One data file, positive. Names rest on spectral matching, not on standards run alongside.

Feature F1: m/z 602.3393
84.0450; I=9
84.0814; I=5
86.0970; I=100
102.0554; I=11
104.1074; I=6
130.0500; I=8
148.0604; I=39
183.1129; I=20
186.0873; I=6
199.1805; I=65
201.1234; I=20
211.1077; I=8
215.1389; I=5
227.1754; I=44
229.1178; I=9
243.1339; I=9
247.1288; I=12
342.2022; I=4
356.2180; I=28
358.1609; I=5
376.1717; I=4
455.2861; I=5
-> C27H48N5O10+; most likely C27H47N5O10 as [M+H]+. No structure assigned. Elutes at 3.8 min.
Assigned peaks: 84.0450: C4H6NO+; 84.0814: C5H10N+; 86.0970: C5H12N+; 102.0554: C4H8NO2+; 104.1074: C5H14NO+; 130.0500: C5H8NO3+; 148.0604: C5H10NO4+; 183.1129: C9H15N2O2+; 186.0873: C7H12N3O3+; 199.1805: C11H23N2O+; 201.1234: C9H17N2O3+; 211.1077: C10H15N2O3+; 215.1389: C10H19N2O3+; 227.1754: C12H23N2O2+; 229.1178: C10H17N2O4+; 243.1339: C11H19N2O4+; 247.1288: C10H19N2O5+; 356.2180: C17H30N3O5+; 358.1609: C15H24N3O7+; 376.1717: C15H26N3O8+

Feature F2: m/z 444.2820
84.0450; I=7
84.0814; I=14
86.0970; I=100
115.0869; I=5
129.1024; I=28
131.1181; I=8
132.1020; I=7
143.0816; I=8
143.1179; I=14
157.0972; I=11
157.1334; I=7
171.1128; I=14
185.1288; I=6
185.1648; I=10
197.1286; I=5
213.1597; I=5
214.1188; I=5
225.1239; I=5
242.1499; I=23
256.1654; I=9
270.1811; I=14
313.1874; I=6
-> C20H38N5O6+; most likely C20H37N5O6 as [M+H]+. No structure assigned. Elutes at 3.6 min.
Assigned peaks: 84.0450: C4H6NO+; 84.0814: C5H10N+; 86.0970: C5H12N+; 115.0869: C5H11N2O+; 129.1024: C6H13N2O+; 131.1181: C6H15N2O+; 132.1020: C6H14NO2+; 143.0816: C6H11N2O2+; 143.1179: C7H15N2O+; 157.0972: C7H13N2O2+; 157.1334: C8H17N2O+; 171.1128: C8H15N2O2+; 185.1288: C9H17N2O2+; 185.1648: C10H21N2O+; 197.1286: C10H17N2O2+; 213.1597: C11H21N2O2+; 214.1188: C9H16N3O3+; 225.1239: C11H17N2O3+; 242.1499: C11H20N3O3+; 256.1654: C12H22N3O3+; 270.1811: C13H24N3O3+; 313.1874: C14H25N4O4+

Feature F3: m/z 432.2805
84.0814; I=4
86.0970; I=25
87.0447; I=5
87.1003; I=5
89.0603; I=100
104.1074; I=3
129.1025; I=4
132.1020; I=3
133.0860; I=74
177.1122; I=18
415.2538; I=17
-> Composition C18H42NO10+; not identified further. Class: Organooxygen compounds. Elutes at 3.8 min.
Assigned peaks: 87.0447: C4H7O2+; 89.0603: C4H9O2+; 177.1122: C8H17O4+; 415.2538: C18H39O10+

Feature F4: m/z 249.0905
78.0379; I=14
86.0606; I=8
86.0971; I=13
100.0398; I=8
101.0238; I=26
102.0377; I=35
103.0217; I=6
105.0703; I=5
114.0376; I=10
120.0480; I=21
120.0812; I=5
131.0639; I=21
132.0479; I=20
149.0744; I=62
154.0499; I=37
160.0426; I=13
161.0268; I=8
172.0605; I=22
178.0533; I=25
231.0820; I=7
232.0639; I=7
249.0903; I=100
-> Composition C9H17N2O4S+; not identified further. Elutes at 3.6 min.
Assigned peaks: 78.0379: C2H8NS+; 86.0606: C4H8NO+; 86.0971: C5H12N+; 100.0398: C4H6NO2+; 101.0238: C4H5O3+; 102.0377: C4H8NS+; 103.0217: C4H7OS+; 105.0703: C8H9+; 114.0376: C5H8NS+; 120.0480: C4H10NOS+; 120.0812: C8H10N+; 131.0639: C5H11N2S+; 132.0479: C5H10NOS+; 149.0744: C5H13N2OS+; 154.0499: C7H8NO3+; 160.0426: C6H10NO2S+; 161.0268: C6H9O3S+; 172.0605: C7H10NO4+; 178.0533: C6H12NO3S+; 232.0639: C9H14NO4S+; 249.0903: C9H17N2O4S+ (precursor)

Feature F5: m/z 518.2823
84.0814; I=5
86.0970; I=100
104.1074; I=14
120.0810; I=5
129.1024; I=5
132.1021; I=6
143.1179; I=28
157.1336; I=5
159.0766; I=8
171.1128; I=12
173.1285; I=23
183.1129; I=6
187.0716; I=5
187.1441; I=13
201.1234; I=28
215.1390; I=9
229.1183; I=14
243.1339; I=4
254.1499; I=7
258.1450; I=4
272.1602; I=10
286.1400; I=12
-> C22H40N5O9+; most likely C22H39N5O9 as [M+H]+. No structure assigned. Elutes at 3.7 min.
Assigned peaks: 84.0814: C5H10N+; 86.0970: C5H12N+; 104.1074: C5H14NO+; 120.0810: C8H10N+; 129.1024: C6H13N2O+; 132.1021: C6H14NO2+; 143.1179: C7H15N2O+; 157.1336: C8H17N2O+; 159.0766: C6H11N2O3+; 171.1128: C8H15N2O2+; 173.1285: C8H17N2O2+; 183.1129: C9H15N2O2+; 187.0716: C7H11N2O4+; 187.1441: C9H19N2O2+; 201.1234: C9H17N2O3+; 215.1390: C10H19N2O3+; 229.1183: C10H17N2O4+; 243.1339: C11H19N2O4+; 254.1499: C12H20N3O3+; 258.1450: C11H20N3O4+; 272.1602: C12H22N3O4+; 286.1400: C12H20N3O5+

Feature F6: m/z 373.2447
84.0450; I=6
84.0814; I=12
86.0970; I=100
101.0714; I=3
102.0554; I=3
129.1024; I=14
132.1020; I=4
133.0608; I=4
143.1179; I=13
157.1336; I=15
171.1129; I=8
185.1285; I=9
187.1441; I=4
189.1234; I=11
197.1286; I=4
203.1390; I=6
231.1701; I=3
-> C17H33N4O5+; most likely C17H32N4O5 as [M+H]+. No structure assigned. Elutes at 3.5 min.
Assigned peaks: 84.0450: C4H6NO+; 84.0814: C5H10N+; 86.0970: C5H12N+; 129.1024: C6H13N2O+; 132.1020: C6H14NO2+; 143.1179: C7H15N2O+; 157.1336: C8H17N2O+; 171.1129: C8H15N2O2+; 185.1285: C9H17N2O2+; 187.1441: C9H19N2O2+; 189.1234: C8H17N2O3+; 197.1286: C10H17N2O2+; 203.1390: C9H19N2O3+

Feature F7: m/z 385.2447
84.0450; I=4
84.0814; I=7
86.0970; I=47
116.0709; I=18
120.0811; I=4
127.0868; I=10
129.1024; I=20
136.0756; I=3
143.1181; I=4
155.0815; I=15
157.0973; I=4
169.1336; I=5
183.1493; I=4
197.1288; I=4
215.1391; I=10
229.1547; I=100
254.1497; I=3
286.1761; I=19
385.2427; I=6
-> C18H33N4O5+; most likely C18H32N4O5 as [M+H]+. No structure assigned. Class: Polypeptides. Elutes at 3.8 min.
Structure candidates for C18H32N4O5 [M+H]+, most likely first: CCC(C)C(NC(=O)C1CCCN1C(=O)CNC(=O)C(N)C(C)C)C(=O)O (in silico): 7%; CC(C)CC(NC(=O)C1CCCN1C(=O)CNC(=O)C(N)C(C)C)C(=O)O (in silico): 4%; other: 89%
Assigned peaks: 84.0814: C5H10N+; 86.0970: C5H12N+; 116.0709: C5H10NO2+; 120.0811: C8H10N+; 127.0868: C6H11N2O+; 129.1024: C6H13N2O+; 155.0815: C7H11N2O2+; 157.0973: C7H13N2O2+; 169.1336: C9H17N2O+; 183.1493: C10H19N2O+; 197.1288: C10H17N2O2+; 215.1391: C10H19N2O3+; 229.1547: C11H21N2O3+; 286.1761: C13H24N3O4+; 385.2427: C18H33N4O5+ (precursor)

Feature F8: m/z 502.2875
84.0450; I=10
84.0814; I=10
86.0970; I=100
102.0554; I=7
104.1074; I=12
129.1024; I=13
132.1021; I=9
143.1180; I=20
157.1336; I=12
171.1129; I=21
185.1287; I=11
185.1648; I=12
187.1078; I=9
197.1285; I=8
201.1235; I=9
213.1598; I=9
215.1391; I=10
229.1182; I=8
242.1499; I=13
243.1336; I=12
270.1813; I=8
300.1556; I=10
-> C22H40N5O8+; most likely C22H39N5O8 as [M+H]+. No structure assigned. Elutes at 3.6 min.
Assigned peaks: 84.0450: C4H6NO+; 84.0814: C5H10N+; 86.0970: C5H12N+; 102.0554: C4H8NO2+; 104.1074: C5H14NO+; 129.1024: C6H13N2O+; 132.1021: C6H14NO2+; 143.1180: C7H15N2O+; 157.1336: C8H17N2O+; 171.1129: C8H15N2O2+; 185.1287: C9H17N2O2+; 185.1648: C10H21N2O+; 187.1078: C8H15N2O3+; 197.1285: C10H17N2O2+; 201.1235: C9H17N2O3+; 213.1598: C11H21N2O2+; 215.1391: C10H19N2O3+; 229.1182: C10H17N2O4+; 242.1499: C11H20N3O3+; 243.1336: C11H19N2O4+; 270.1813: C13H24N3O3+; 300.1556: C13H22N3O5+

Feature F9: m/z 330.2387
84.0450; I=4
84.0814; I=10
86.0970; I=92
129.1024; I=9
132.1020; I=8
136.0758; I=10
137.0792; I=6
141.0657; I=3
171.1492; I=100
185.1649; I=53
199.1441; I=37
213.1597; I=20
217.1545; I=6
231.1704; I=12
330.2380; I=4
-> C16H32N3O4+; most likely C16H31N3O4 as [M+H]+. No structure assigned. Elutes at 3.7 min.
Structure candidates for C16H31N3O4 [M+H]+, most likely first: Leu-Val-Val, CC(C)CC(N)C(=O)NC(C(=O)NC(C(=O)O)C(C)C)C(C)C: 8%; Ile-Val-Val, CCC(C)C(N)C(=O)NC(C(=O)NC(C(=O)O)C(C)C)C(C)C: 4%; other: 88%
Assigned peaks: 84.0814: C5H10N+; 86.0970: C5H12N+; 129.1024: C6H13N2O+; 132.1020: C6H14NO2+; 136.0758: C8H10NO+; 171.1492: C9H19N2O+; 185.1649: C10H21N2O+; 199.1441: C10H19N2O2+; 213.1597: C11H21N2O2+; 217.1545: C10H21N2O3+; 231.1704: C11H23N2O3+; 330.2380: C16H32N3O4+ (precursor)

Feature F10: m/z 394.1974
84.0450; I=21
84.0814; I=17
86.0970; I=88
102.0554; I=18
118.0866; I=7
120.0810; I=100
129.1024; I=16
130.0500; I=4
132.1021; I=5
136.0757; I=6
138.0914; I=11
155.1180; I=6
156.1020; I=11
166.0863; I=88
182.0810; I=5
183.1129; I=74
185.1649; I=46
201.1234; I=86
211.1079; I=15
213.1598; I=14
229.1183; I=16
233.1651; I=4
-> Formula C19H27N3O6, ion [M+H]+. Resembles Glu-Val-Phe (C(=O)(NC(Cc1ccccc1)C(=O)O)C(NC(=O)C(N)CCC(=O)O)C(C)C) but not peak for peak; possibly an isomer. Compound class: Organic Polymers > Polypeptides. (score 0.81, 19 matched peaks). Elutes at 3.7 min.
Assigned peaks: 84.0450: C4H6NO+; 84.0814: C5H10N+; 86.0970: C5H12N+; 102.0554: C4H8NO2+; 120.0810: C8H10N+; 129.1024: C6H13N2O+; 130.0500: C5H8NO3+; 136.0757: C8H10NO+; 138.0914: C8H12NO+; 155.1180: C8H15N2O+; 156.1020: C8H14NO2+; 166.0863: C9H12NO2+; 183.1129: C9H15N2O2+; 185.1649: C10H21N2O+; 201.1234: C9H17N2O3+; 211.1079: C10H15N2O3+; 229.1183: C10H17N2O4+

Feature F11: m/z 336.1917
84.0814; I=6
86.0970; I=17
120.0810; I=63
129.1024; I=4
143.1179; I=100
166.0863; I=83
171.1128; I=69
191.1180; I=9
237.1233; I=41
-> C17H26N3O4+; most likely C17H25N3O4 as [M+H]+. No structure assigned. Elutes at 3.8 min.
Structure candidates for C17H25N3O4 [M+H]+, most likely first: Gly-Leu-Phe, CC(C)CC(NC(=O)CN)C(=O)NC(Cc1ccccc1)C(=O)O: 20%; Leu-Gly-Phe, CC(C)CC(N)C(=O)NCC(=O)NC(Cc1ccccc1)C(=O)O: 5%; Val-Ala-Phe, CC(NC(=O)C(N)C(C)C)C(=O)NC(Cc1ccccc1)C(=O)O: 4%; other: 71%
Assigned peaks: 84.0814: C5H10N+; 86.0970: C5H12N+; 120.0810: C8H10N+; 129.1024: C6H13N2O+; 143.1179: C7H15N2O+; 166.0863: C9H12NO2+; 171.1128: C8H15N2O2+; 191.1180: C11H15N2O+; 237.1233: C12H17N2O3+

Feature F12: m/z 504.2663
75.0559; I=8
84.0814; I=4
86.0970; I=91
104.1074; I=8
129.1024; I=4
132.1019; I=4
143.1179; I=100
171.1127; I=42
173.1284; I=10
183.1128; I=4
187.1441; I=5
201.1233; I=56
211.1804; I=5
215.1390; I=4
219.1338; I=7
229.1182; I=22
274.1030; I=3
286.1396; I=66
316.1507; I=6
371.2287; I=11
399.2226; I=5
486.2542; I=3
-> C21H38N5O9+; most likely C21H37N5O9 as [M+H]+. No structure assigned. Elutes at 3.6 min.
Assigned peaks: 75.0559: C2H7N2O+; 84.0814: C5H10N+; 86.0970: C5H12N+; 104.1074: C5H14NO+; 129.1024: C6H13N2O+; 143.1179: C7H15N2O+; 171.1127: C8H15N2O2+; 173.1284: C8H17N2O2+; 183.1128: C9H15N2O2+; 187.1441: C9H19N2O2+; 201.1233: C9H17N2O3+; 211.1804: C12H23N2O+; 215.1390: C10H19N2O3+; 219.1338: C9H19N2O4+; 229.1182: C10H17N2O4+; 286.1396: C12H20N3O5+; 316.1507: C13H22N3O6+

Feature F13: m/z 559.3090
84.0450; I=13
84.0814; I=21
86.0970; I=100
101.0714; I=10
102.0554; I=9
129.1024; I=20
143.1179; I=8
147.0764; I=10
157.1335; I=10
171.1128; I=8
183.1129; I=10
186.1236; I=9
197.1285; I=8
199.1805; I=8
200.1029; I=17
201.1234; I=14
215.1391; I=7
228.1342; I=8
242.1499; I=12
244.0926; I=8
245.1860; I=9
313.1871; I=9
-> Composition C24H43N6O9+; not identified further. This ion alone may not settle the call. Elutes at 3.5 min.
Assigned peaks: 84.0450: C4H6NO+; 84.0814: C5H10N+; 86.0970: C5H12N+; 101.0714: C4H9N2O+; 102.0554: C4H8NO2+; 129.1024: C6H13N2O+; 143.1179: C7H15N2O+; 147.0764: C5H11N2O3+; 157.1335: C8H17N2O+; 171.1128: C8H15N2O2+; 183.1129: C9H15N2O2+; 186.1236: C8H16N3O2+; 197.1285: C10H17N2O2+; 199.1805: C11H23N2O+; 200.1029: C8H14N3O3+; 201.1234: C9H17N2O3+; 215.1391: C10H19N2O3+; 228.1342: C10H18N3O3+; 242.1499: C11H20N3O3+; 244.0926: C9H14N3O5+; 245.1860: C12H25N2O3+

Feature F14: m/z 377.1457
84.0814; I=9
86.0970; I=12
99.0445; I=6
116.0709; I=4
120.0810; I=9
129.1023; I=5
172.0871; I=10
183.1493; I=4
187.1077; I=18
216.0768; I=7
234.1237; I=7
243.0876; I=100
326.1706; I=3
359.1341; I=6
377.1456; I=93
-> Tentative: Riboflavin (C17H20N4O6, [M+H]+), c12cc(C)c(C)cc1nc1c(=O)[nH]c(=O)nc-1n2CC(O)C(O)C(O)CO, or a close isomer. Compound class: Organoheterocyclic compounds > Pteridines and derivatives. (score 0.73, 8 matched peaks). Elutes at 3.7 min.
Assigned peaks: 99.0445: C5H7O2+; 172.0871: C10H10N3+; 216.0768: C11H10N3O2+; 377.1456: C17H21N4O6+ (precursor)

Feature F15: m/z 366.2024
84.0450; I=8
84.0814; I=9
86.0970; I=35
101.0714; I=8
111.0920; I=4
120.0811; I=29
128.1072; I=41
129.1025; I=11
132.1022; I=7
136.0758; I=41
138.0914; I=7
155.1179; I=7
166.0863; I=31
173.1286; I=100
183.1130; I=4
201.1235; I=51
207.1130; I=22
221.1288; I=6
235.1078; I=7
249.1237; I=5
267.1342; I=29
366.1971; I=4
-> C18H28N3O5+; most likely C18H27N3O5 as [M+H]+. No structure assigned. Class: Polypeptides. Elutes at 3.8 min.
Structure candidates for C18H27N3O5 [M+H]+, most likely first: Val-Thr-Phe, CC(C)C(N)C(=O)NC(C(=O)NC(Cc1ccccc1)C(=O)O)C(C)O: 44%; other: 56%
Assigned peaks: 84.0450: C4H6NO+; 84.0814: C5H10N+; 86.0970: C5H12N+; 101.0714: C4H9N2O+; 111.0920: C6H11N2+; 120.0811: C8H10N+; 128.1072: C7H14NO+; 129.1025: C6H13N2O+; 132.1022: C6H14NO2+; 136.0758: C8H10NO+; 138.0914: C8H12NO+; 155.1179: C8H15N2O+; 166.0863: C9H12NO2+; 173.1286: C8H17N2O2+; 183.1130: C9H15N2O2+; 201.1235: C9H17N2O3+; 207.1130: C11H15N2O2+; 221.1288: C12H17N2O2+; 235.1078: C12H15N2O3+; 249.1237: C13H17N2O3+; 267.1342: C13H19N2O4+

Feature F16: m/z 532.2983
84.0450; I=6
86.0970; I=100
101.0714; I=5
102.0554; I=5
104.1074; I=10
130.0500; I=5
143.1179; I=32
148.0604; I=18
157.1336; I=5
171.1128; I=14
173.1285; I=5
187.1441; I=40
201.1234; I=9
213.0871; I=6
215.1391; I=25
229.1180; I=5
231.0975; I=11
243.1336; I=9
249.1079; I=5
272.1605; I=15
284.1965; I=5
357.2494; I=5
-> C23H42N5O9+; most likely C23H41N5O9 as [M+H]+. No structure assigned. Elutes at 3.8 min.
Assigned peaks: 84.0450: C4H6NO+; 86.0970: C5H12N+; 101.0714: C4H9N2O+; 102.0554: C4H8NO2+; 104.1074: C5H14NO+; 130.0500: C5H8NO3+; 143.1179: C7H15N2O+; 148.0604: C5H10NO4+; 157.1336: C8H17N2O+; 171.1128: C8H15N2O2+; 173.1285: C8H17N2O2+; 187.1441: C9H19N2O2+; 201.1234: C9H17N2O3+; 213.0871: C9H13N2O4+; 215.1391: C10H19N2O3+; 229.1180: C10H17N2O4+; 231.0975: C9H15N2O5+; 243.1336: C11H19N2O4+; 249.1079: C9H17N2O6+; 272.1605: C12H22N3O4+; 284.1965: C14H26N3O3+; 357.2494: C17H33N4O4+

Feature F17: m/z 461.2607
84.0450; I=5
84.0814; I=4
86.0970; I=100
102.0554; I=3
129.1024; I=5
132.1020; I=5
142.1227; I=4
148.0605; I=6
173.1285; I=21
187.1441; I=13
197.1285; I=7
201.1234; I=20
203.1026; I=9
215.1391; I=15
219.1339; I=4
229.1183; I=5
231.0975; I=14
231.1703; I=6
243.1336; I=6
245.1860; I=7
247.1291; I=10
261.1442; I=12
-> C20H37N4O8+; most likely C20H36N4O8 as [M+H]+. No structure assigned. Elutes at 3.5 min.
Assigned peaks: 84.0450: C4H6NO+; 84.0814: C5H10N+; 86.0970: C5H12N+; 129.1024: C6H13N2O+; 132.1020: C6H14NO2+; 148.0605: C5H10NO4+; 173.1285: C8H17N2O2+; 187.1441: C9H19N2O2+; 197.1285: C10H17N2O2+; 201.1234: C9H17N2O3+; 203.1026: C8H15N2O4+; 215.1391: C10H19N2O3+; 229.1183: C10H17N2O4+; 231.0975: C9H15N2O5+; 231.1703: C11H23N2O3+; 243.1336: C11H19N2O4+; 245.1860: C12H25N2O3+; 247.1291: C10H19N2O5+; 261.1442: C11H21N2O5+

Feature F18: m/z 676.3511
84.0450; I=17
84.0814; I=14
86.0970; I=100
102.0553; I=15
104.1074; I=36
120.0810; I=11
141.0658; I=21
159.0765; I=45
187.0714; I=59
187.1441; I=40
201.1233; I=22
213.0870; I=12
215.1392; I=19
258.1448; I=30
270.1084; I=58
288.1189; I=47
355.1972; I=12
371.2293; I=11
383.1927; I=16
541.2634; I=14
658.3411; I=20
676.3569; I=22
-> C28H50N7O12+; most likely C28H49N7O12 as [M+H]+. No structure assigned. Elutes at 3.7 min.
Assigned peaks: 84.0450: C4H6NO+; 84.0814: C5H10N+; 86.0970: C5H12N+; 102.0553: C4H8NO2+; 104.1074: C5H14NO+; 120.0810: C8H10N+; 141.0658: C6H9N2O2+; 159.0765: C6H11N2O3+; 187.0714: C7H11N2O4+; 187.1441: C9H19N2O2+; 201.1233: C9H17N2O3+; 213.0870: C9H13N2O4+; 215.1392: C10H19N2O3+; 258.1448: C11H20N3O4+; 270.1084: C11H16N3O5+; 288.1189: C11H18N3O6+; 658.3411: C28H48N7O11+; 676.3569: C28H50N7O12+ (precursor)

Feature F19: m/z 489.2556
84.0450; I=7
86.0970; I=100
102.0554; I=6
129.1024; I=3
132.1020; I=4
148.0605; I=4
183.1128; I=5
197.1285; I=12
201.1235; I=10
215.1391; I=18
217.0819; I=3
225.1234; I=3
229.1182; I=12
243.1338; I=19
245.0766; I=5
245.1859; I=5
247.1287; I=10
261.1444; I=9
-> Composition C21H37N4O9+; not identified further. Class: Polypeptides. Elutes at 3.6 min.
Assigned peaks: 84.0450: C4H6NO+; 86.0970: C5H12N+; 102.0554: C4H8NO2+; 132.1020: C6H14NO2+; 148.0605: C5H10NO4+; 183.1128: C9H15N2O2+; 197.1285: C10H17N2O2+; 201.1235: C9H17N2O3+; 215.1391: C10H19N2O3+; 229.1182: C10H17N2O4+; 243.1338: C11H19N2O4+; 245.0766: C9H13N2O6+; 245.1859: C12H25N2O3+; 247.1287: C10H19N2O5+; 261.1444: C11H21N2O5+

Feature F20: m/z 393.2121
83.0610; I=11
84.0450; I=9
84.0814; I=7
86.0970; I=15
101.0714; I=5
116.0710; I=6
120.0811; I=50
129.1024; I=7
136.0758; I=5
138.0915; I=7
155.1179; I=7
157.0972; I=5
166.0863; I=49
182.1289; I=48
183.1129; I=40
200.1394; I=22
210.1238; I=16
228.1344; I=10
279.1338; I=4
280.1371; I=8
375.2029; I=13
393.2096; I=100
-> No annotation. Elutes at 3.6 min.

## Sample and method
Source given for the study: environmental samples
Acquired on: Q Exactive
This injection: material: seawater dissolved organic matter; method: positive mode; setting: sea foam; extract: PPL solid-phase extraction
Data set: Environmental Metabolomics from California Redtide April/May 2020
